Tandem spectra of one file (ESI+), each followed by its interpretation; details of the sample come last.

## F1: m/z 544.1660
peakList = [(140.047, 3), (155.070, 11, "C8H11O3+"), (167.034, 8, "C8H7O4+"), (181.049, 100, "C9H9O4+"), (199.060, 42, "C9H11O5+"), (325.092, 3), (343.102, 3)]
Ion formula C23H30NO14+; adduct and structure open. Class: Tannins. (p = 1.00). It comes off at 4.3 min.

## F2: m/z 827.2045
peakList = [(147.044, 100, "C9H7O2+"), (165.055, 4), (271.061, 2), (283.060, 4, "C16H11O5+"), (291.086, 9, "C15H15O6+"), (295.060, 3), (309.096, 3), (313.071, 43, "C17H13O6+"), (323.091, 4, "C19H15O5+"), (337.071, 24, "C19H13O6+"), (351.088, 3), (361.071, 4), (379.081, 18, "C21H15O7+"), (483.092, 28, "C24H19O11+"), (501.102, 18, "C24H21O12+"), (519.113, 12, "C24H23O13+")]
C39H39O20+; most likely C39H38O20 as [M+H]+. No structure assigned. Class: Flavonoids. (p = 0.97). It comes off at 5.3 min.
Chance of each structure for C39H38O20 [M+H]+: O=C(O)CC(=O)OCC1OC(c2c(OC3OC(COC(=O)C=Cc4ccc(O)cc4)C(O)C(O)C3O)cc3oc(-c4ccc(O)cc4)cc(=O)c3c2O)C(O)C(O)C1O (in silico) (0.10); O=C(O)CC(=O)OCC1OC(c2c(O)cc3oc(-c4ccc(O)cc4)cc(=O)c3c2O)C(OC2OC(COC(=O)C=Cc3ccc(O)cc3)C(O)C(O)C2O)C(O)C1O (in silico) (0.03); none of these (0.87)

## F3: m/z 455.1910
peakList = [(85.029, 9, "C4H5O2+"), (105.019, 6, "C3H5O4+"), (109.065, 7, "C7H9O+"), (119.086, 5, "C9H11+"), (121.101, 11, "C9H13+"), (127.039, 12, "C6H7O3+"), (135.080, 18, "C9H11O+"), (137.096, 55, "C9H13O+"), (147.081, 5, "C10H11O+"), (147.117, 13, "C11H15+"), (149.096, 6, "C10H13O+"), (153.091, 19, "C9H13O2+"), (161.132, 21, "C12H17+"), (165.127, 10, "C11H17O+"), (171.117, 7, "C13H15+"), (179.143, 12, "C12H19O+"), (189.127, 67, "C13H17O+"), (207.138, 100, "C13H19O2+")]
Ion formula C22H31O10+; adduct and structure open. (p = 0.99). It comes off at 4.7 min.

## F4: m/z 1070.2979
peakList = [(140.047, 3), (155.070, 9, "C8H11O3+"), (167.034, 11, "C8H7O4+"), (181.049, 100, "C9H9O4+"), (199.060, 74, "C9H11O5+"), (325.092, 4), (343.102, 9, "C15H19O9+")]
C46H56NO28+; most likely C23H26O14 as [2M+NH4]+. No structure assigned. This ion alone may not settle the call. (p = 0.92). It comes off at 4.3 min.

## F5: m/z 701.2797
peakList = [(178.168, 3), (179.056, 4), (229.290, 3), (252.076, 3), (321.120, 9), (327.131, 4), (345.141, 16, "C13H21N4O7+"), (379.126, 3), (468.189, 8), (472.184, 6, "C25H27N3NaO5+"), (486.201, 27, "C26H29N3NaO5+"), (512.177, 12, "C24H29N2NaO9+•"), (513.187, 4), (514.193, 3), (544.203, 4), (625.265, 13), (669.253, 100, "C34H38N4NaO9+ loss of CH4O"), (701.278, 62, "precursor")]
C35H42N4NaO10+; most likely C35H42N4O10 as [M+Na]+. No structure assigned. Class: Tetrapyrroles and derivatives. (p = 0.93). It comes off at 5.1 min.
Chance of each structure for C35H42N4O10 [M+Na]+: Hv-NCC-1, COC(=O)C1C(=O)c2c([nH]c(Cc3[nH]c(C=O)c(C)c3CCO)c2C)C1c1[nH]c(CC2NC(=O)C(C(O)CO)=C2C)c(C)c1CCC(=O)O (0.40); none of these (0.60)

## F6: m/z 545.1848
peakList = [(177.089, 2), (181.049, 14, "C9H9O4+"), (182.053, 8), (185.043, 2), (199.060, 6, "C9H11O5+"), (200.063, 3), (221.078, 2), (239.089, 30, "C10H16NaO5+"), (267.085, 2), (287.074, 3, "C10H16NaO8+"), (329.084, 43, "C12H18NaO9+"), (339.141, 2), (421.183, 15, "C20H30NaO8+"), (465.172, 3), (471.147, 2), (483.183, 65, "C21H32NaO11+ loss of CH2O3"), (527.176, 3, "C22H32NaO13+ loss of H2O"), (545.184, 100, "precursor")]
C22H34NaO14+; most likely C22H34O14 as [M+Na]+. No structure assigned. Class: Saccharolipids. (p = 0.97). It comes off at 4.0 min.

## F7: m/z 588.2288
peakList = [(90.055, 12, "C3H8NO2+"), (175.039, 8, "C10H7O3+"), (184.097, 4, "C9H14NO3+"), (202.107, 12, "C9H16NO4+"), (207.065, 100, "C11H11O4+"), (220.118, 63, "C9H18NO5+"), (351.107, 5, "C17H19O8+"), (369.118, 5, "C17H21O9+")]
C26H38NO14+; most likely C26H37NO14 as [M+H]+. No structure assigned. (p = 0.98). It comes off at 4.8 min.

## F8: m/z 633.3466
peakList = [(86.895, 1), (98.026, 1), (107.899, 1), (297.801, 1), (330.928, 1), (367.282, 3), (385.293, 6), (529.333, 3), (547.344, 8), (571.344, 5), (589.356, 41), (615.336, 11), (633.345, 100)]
No annotation. It comes off at 5.2 min.

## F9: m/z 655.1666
peakList = [(147.044, 100, "C9H7O2+"), (165.055, 4, "C9H9O3+"), (291.087, 6, "C15H15O6+"), (309.097, 3), (329.064, 3), (331.081, 4), (347.076, 11, "C17H15O8+"), (371.076, 11, "C19H15O8+"), (389.087, 4, "C19H17O9+"), (395.076, 2), (437.088, 6, "C23H17O9+"), (455.097, 3)]
C32H31O15+; most likely C32H30O15 as [M+H]+. No structure assigned. (p = 0.96). It comes off at 5.1 min.
Chance of each structure for C32H30O15 [M+H]+: COc1cc(-c2oc3cc(O)cc(O)c3c(=O)c2OC2OC(COC(=O)C=Cc3ccc(O)cc3)C(O)C(O)C2O)cc(OC)c1O (in silico) (0.13); COc1cc(-c2oc3cc(O)cc(O)c3c(=O)c2OC2OC(CO)C(OC(=O)C=Cc3ccc(O)cc3)C(O)C2O)cc(OC)c1O (0.09); COc1cc(-c2oc3cc(O)c(OC)c(O)c3c(=O)c2OC2OC(COC(=O)C=Cc3ccc(O)cc3)C(O)C(O)C2O)ccc1O (0.06); none of these (0.72)

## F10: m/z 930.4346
peakList = [(133.101, 40, "C10H13+"), (137.096, 15, "C9H13O+"), (149.132, 4), (173.133, 3), (191.143, 100, "C13H19O+"), (209.153, 19, "C13H21O2+"), (403.173, 2), (421.185, 5), (439.196, 12, "C22H31O9+"), (457.207, 3)]
C44H68NO20+; most likely C22H32O10 as [2M+NH4]+. No structure assigned. This ion alone may not settle the call. (p = 0.90). It comes off at 5.2 min.

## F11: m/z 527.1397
peakList = [(140.047, 4), (155.070, 9, "C8H11O3+"), (167.034, 5, "C8H7O4+"), (181.049, 100, "C9H9O4+"), (199.060, 23, "C9H11O5+"), (325.091, 3)]
C23H27O14+; most likely C23H26O14 as [M+H]+. No structure assigned. Class: Tannins. (p = 0.99). It comes off at 4.1 min.

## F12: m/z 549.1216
peakList = [(181.050, 6, "C9H9O4+"), (203.031, 17, "C9H8NaO4+"), (221.042, 4), (351.069, 11, "C14H16NaO9+"), (369.079, 7, "C14H18NaO10+"), (387.068, 100, "C17H16NaO9+"), (549.122, 83, "precursor")]
C23H26NaO14+; most likely C23H26O14 as [M+Na]+. No structure assigned. (p = 1.00). It comes off at 4.0 min.
Chance of each structure for C23H26O14 [M+Na]+: COc1cc(C(=O)Oc2cc(O)cc(O)c2CC(=O)OC2OC(CO)C(O)C(O)C2O)cc(OC)c1O (in silico) (0.14); COc1cc(C(=O)Oc2cc(OC3OC(CO)C(O)C(O)C3O)cc(O)c2CC(=O)O)cc(OC)c1O (in silico) (0.07); none of these (0.79)

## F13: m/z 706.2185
peakList = [(139.039, 2), (140.047, 3), (155.070, 11, "C8H11O3+"), (167.034, 12, "C8H7O4+"), (181.049, 100, "C9H9O4+"), (199.060, 66, "C9H11O5+"), (325.091, 3), (343.102, 5, "C15H19O9+")]
C29H40NO19+; most likely C29H36O19 as [M+NH4]+. No structure assigned. Class: Tannins. (p = 0.97). It comes off at 4.1 min.

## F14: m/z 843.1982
peakList = [(145.028, 2), (163.039, 100, "C9H7O3+"), (181.050, 3), (283.059, 4), (295.061, 4), (307.081, 12, "C15H15O7+"), (313.070, 51, "C17H13O6+"), (323.092, 5, "C19H15O5+"), (325.093, 4, "C15H17O8+"), (337.070, 31, "C19H13O6+"), (351.086, 4), (361.067, 4), (379.081, 19, "C21H15O7+"), (465.081, 2), (483.092, 34, "C24H19O11+"), (501.103, 23, "C24H21O12+"), (519.113, 18, "C24H23O13+")]
C39H39O21+; most likely C39H38O21 as [M+H]+. No structure assigned. (p = 0.97). It comes off at 5.1 min.
Chance of each structure for C39H38O21 [M+H]+: O=C(O)CC(=O)OCC1OC(c2c(OC3OC(COC(=O)C=Cc4ccc(O)c(O)c4)C(O)C(O)C3O)cc3oc(-c4ccc(O)cc4)cc(=O)c3c2O)C(O)C(O)C1O (in silico) (0.10); O=C(O)CC(=O)OCC1OC(c2c(O)cc3oc(-c4ccc(O)cc4)cc(=O)c3c2O)C(OC2OC(COC(=O)C=Cc3ccc(O)c(O)c3)C(O)C(O)C2O)C(O)C1O (in silico) (0.03); none of these (0.87)

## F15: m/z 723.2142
peakList = [(97.029, 8, "C5H5O2+"), (106.914, 7), (147.044, 53, "C9H7O2+"), (162.014, 7), (219.863, 7), (283.061, 17, "C16H11O5+"), (312.983, 8), (313.071, 100, "C17H13O6+"), (315.016, 8), (337.070, 22), (367.080, 12), (379.082, 25, "C21H15O7+"), (397.091, 26), (415.103, 19, "C21H19O9+"), (415.164, 8), (450.934, 7), (623.990, 10), (631.581, 8)]
Ion formula C33H39O18+; adduct and structure open. Class: Flavonoids. (p = 0.91). It comes off at 5.2 min.

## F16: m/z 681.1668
peakList = [(85.029, 5, "C4H5O2+"), (97.029, 2, "C5H5O2+"), (127.039, 2, "C6H7O3+"), (271.059, 6), (283.060, 14), (295.060, 6, "C17H11O5+"), (311.057, 3, "C17H11O6+"), (313.070, 100, "C17H13O6+"), (323.091, 14), (333.075, 3), (337.070, 64, "C19H13O6+"), (351.086, 9, "C20H15O6+"), (361.071, 11, "C21H13O6+"), (379.081, 48, "C21H15O7+"), (465.079, 7), (483.092, 70, "C24H19O11+"), (501.103, 35, "C24H21O12+"), (519.113, 16, "C24H23O13+")]
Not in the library, but it fragments like Vitexin 2''-O-beta-D-glucoside (O=c1cc(-c2ccc(O)cc2)oc2c(C3OC(CO)C(O)C(O)C3OC3OC(CO)C(O)C(O)C3O)c(O)cc(O)c12) offset by +86.0004 = +C3H2O3. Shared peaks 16, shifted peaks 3. Formula C30H32O18, [M+H]+. The formula is firmer than the structure. It comes off at 4.9 min.

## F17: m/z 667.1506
peakList = [(85.029, 6, "C4H5O2+"), (271.060, 4, "C15H11O5+"), (283.060, 21, "C16H11O5+"), (295.060, 6, "C17H11O5+"), (309.076, 5, "C18H13O5+"), (313.070, 100, "C17H13O6+"), (323.091, 22, "C19H15O5+"), (337.070, 69, "C19H13O6+"), (351.086, 10, "C20H15O6+"), (361.070, 11, "C21H13O6+"), (379.081, 49, "C21H15O7+"), (397.092, 6, "C21H17O8+"), (407.075, 4, "C22H15O8+"), (425.086, 39, "C22H17O9+"), (443.096, 8), (469.077, 25, "C23H17O11+"), (487.087, 25, "C23H19O12+"), (505.098, 21, "C23H21O13+")]
C29H31O18+; most likely C29H30O18 as [M+H]+. No structure assigned. Class: Flavonoids. (p = 0.98). It comes off at 4.0 min.

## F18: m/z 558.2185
peakList = [(90.055, 16, "C3H8NO2+"), (116.035, 2), (145.028, 5, "C9H5O2+"), (177.055, 100, "C10H9O3+"), (184.097, 5, "C9H14NO3+"), (202.107, 17, "C9H16NO4+"), (220.118, 83, "C9H18NO5+"), (321.097, 7, "C16H17O7+"), (339.107, 7, "C16H19O8+")]
Ion formula C25H36NO13+; adduct and structure open. (p = 0.99). It comes off at 4.8 min.

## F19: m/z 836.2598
peakList = [(147.044, 27, "C9H7O2+"), (223.060, 100, "C11H11O5+"), (291.086, 2), (309.097, 3), (331.081, 3), (349.092, 18, "C17H17O8+")]
C38H46NO20+; most likely C38H42O20 as [M+NH4]+. No structure assigned. (p = 0.93). It comes off at 4.6 min.

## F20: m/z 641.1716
peakList = [(85.029, 5, "C4H5O2+"), (147.045, 3), (317.066, 8, "C16H13O7+"), (329.066, 48, "C17H13O7+"), (341.065, 3), (359.076, 100, "C18H15O8+"), (369.098, 5, "C20H17O7+"), (383.076, 55, "C20H15O8+"), (395.078, 3), (397.093, 4), (407.076, 6), (413.087, 33, "C21H17O9+"), (425.086, 29), (443.097, 35, "C22H19O10+"), (461.108, 31, "C22H21O11+"), (461.168, 3), (479.118, 24, "C22H23O12+")]
C28H33O17+; most likely C28H32O17 as [M+H]+. No structure assigned. Class: Flavonoids. (p = 0.96). It comes off at 4.0 min.

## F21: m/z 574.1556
peakList = [(175.039, 13, "C10H7O3+"), (178.049, 2), (206.045, 79, "C10H8NO4+"), (207.065, 100, "C11H11O4+"), (351.107, 8, "C17H19O8+"), (369.118, 3)]
C27H28NO13+; most likely C27H27NO13 as [M+H]+. No structure assigned. (p = 0.98). It comes off at 4.8 min.

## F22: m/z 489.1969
peakList = [(69.034, 3), (81.034, 3), (85.029, 7, "C4H5O2+"), (97.029, 5, "C5H5O2+"), (99.044, 2), (103.039, 8, "C4H7O3+"), (109.029, 9, "C6H5O2+"), (109.102, 6, "C8H13+"), (127.039, 38, "C6H7O3+"), (137.096, 37, "C9H13O+"), (145.050, 6, "C6H9O4+"), (155.106, 7, "C9H15O2+"), (165.091, 100, "C10H13O2+"), (169.049, 2), (183.102, 9, "C10H15O3+"), (201.112, 7, "C10H17O4+"), (309.133, 7, "C16H21O6+"), (327.143, 4)]
Ion formula C22H33O12+; adduct and structure open. (p = 0.93). It comes off at 4.8 min.

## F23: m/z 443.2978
peakList = [(70.066, 1, "C4H8N+"), (86.097, 23, "C5H12N+"), (112.087, 1, "C5H10N3+"), (115.087, 1, "C5H11N2O+"), (116.071, 1, "C5H10NO2+"), (128.107, 3, "C7H14NO+"), (133.098, 1), (156.101, 1), (156.113, 5, "C7H14N3O+"), (157.108, 1), (158.093, 3, "C6H12N3O2+"), (175.119, 21, "C6H15N4O2+"), (228.171, 1), (269.186, 2, "C14H25N2O3+"), (271.176, 17, "C12H23N4O3+"), (288.203, 2, "C12H26N5O3+"), (425.285, 1), (443.297, 100, "precursor")]
C20H39N6O5+; most likely C20H38N6O5 as [M+H]+. No structure assigned. (p = 0.97). It comes off at 4.1 min.
Chance of each structure for C20H38N6O5 [M+H]+: Leupeptin acid, CC(=O)NC(CC(C)C)C(=O)NC(CC(C)C)C(=O)NC(CCCN=C(N)N)C(=O)O (0.30); none of these (0.70)

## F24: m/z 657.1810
peakList = [(119.049, 2), (147.044, 100, "C9H7O2+"), (165.055, 4), (181.049, 13, "C9H9O4+"), (195.065, 3), (223.060, 79, "C11H11O5+"), (247.060, 2), (291.086, 6, "C15H15O6+"), (309.097, 4, "C15H17O7+"), (331.081, 10, "C17H15O7+"), (349.092, 9, "C17H17O8+")]
Ion formula C32H33O15+; adduct and structure open. (p = 0.95). It comes off at 4.3 min.

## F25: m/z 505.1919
peakList = [(69.034, 11, "C4H5O+"), (81.034, 5, "C5H5O+"), (85.029, 18, "C4H5O2+"), (97.029, 6, "C5H5O2+"), (103.039, 25, "C4H7O3+"), (107.086, 8, "C8H11+"), (109.029, 11, "C6H5O2+"), (127.039, 100, "C6H7O3+"), (135.080, 17, "C9H11O+"), (145.049, 24, "C6H9O4+"), (153.091, 7, "C9H13O2+"), (163.060, 17, "C6H11O5+"), (163.075, 11, "C10H11O2+"), (177.055, 16, "C10H9O3+"), (181.086, 3), (187.060, 6, "C8H11O5+"), (271.082, 4), (313.071, 4)]
Ion formula C22H33O13+; adduct and structure open. (p = 0.92). It comes off at 4.0 min.

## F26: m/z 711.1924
peakList = [(119.049, 2), (147.044, 100, "C9H7O2+"), (165.055, 5, "C9H9O3+"), (271.060, 3), (283.060, 13, "C16H11O5+"), (291.086, 10, "C15H15O6+"), (309.098, 4), (313.070, 26, "C17H13O6+"), (331.081, 4), (337.070, 21, "C19H13O6+"), (349.071, 6, "C20H13O6+"), (367.081, 51, "C20H15O7+"), (385.092, 19, "C20H17O8+"), (403.102, 21, "C20H19O9+")]
C35H35O16+; most likely C35H34O16 as [M+H]+. No structure assigned. (p = 0.99). It comes off at 4.8 min.

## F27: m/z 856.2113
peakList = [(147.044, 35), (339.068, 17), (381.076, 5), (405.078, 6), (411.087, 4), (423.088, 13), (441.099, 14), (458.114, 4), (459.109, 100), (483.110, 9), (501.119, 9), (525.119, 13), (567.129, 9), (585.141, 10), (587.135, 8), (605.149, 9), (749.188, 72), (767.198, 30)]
Unassigned. It comes off at 4.8 min.

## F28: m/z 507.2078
peakList = [(85.029, 55, "C4H5O2+"), (97.029, 16, "C5H5O2+"), (99.044, 7, "C5H7O2+"), (103.039, 75, "C4H7O3+"), (109.029, 10, "C6H5O2+"), (127.039, 100, "C6H7O3+"), (137.096, 5, "C9H13O+"), (145.049, 81, "C6H9O4+"), (155.107, 8, "C9H15O2+"), (163.060, 49, "C6H11O5+"), (165.091, 16, "C10H13O2+"), (183.102, 7, "C10H15O3+"), (187.060, 7, "C8H11O5+"), (201.112, 16, "C10H17O4+"), (205.071, 4), (271.081, 8, "C12H15O7+"), (289.091, 4), (307.102, 4)]
C22H35O13+; most likely C22H34O13 as [M+H]+. No structure assigned. Class: Saccharolipids. (p = 0.84). It comes off at 4.8 min.

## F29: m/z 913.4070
peakList = [(107.086, 3), (133.101, 54, "C10H13+"), (135.080, 2), (137.096, 25, "C9H13O+"), (149.133, 7, "C11H17+"), (173.133, 5, "C13H17+"), (182.954, 2), (191.143, 100, "C13H19O+"), (209.153, 10), (421.184, 3), (436.979, 2), (439.199, 3), (549.234, 2), (600.585, 2), (604.176, 2), (605.143, 2)]
Ion formula C44H65O20+; adduct and structure open. (p = 0.92). It comes off at 5.2 min.
Chance of each structure for C22H32O10 [2M+H]+: CC1=CC(=O)CC(C)(C)C1C=CC(C)OC1OC(COC(=O)CC(=O)O)C(O)C(O)C1O (in silico) (0.19); none of these (0.81)

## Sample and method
Source: Oxalis triangularis
Instrument: Orbitrap Fusion
Study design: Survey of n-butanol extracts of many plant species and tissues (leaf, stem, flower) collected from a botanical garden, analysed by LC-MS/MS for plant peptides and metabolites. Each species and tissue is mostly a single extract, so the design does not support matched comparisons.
Material: leaf
Setting: botanical garden, adult live plants
Project: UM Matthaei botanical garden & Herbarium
Keywords: Plant peptides
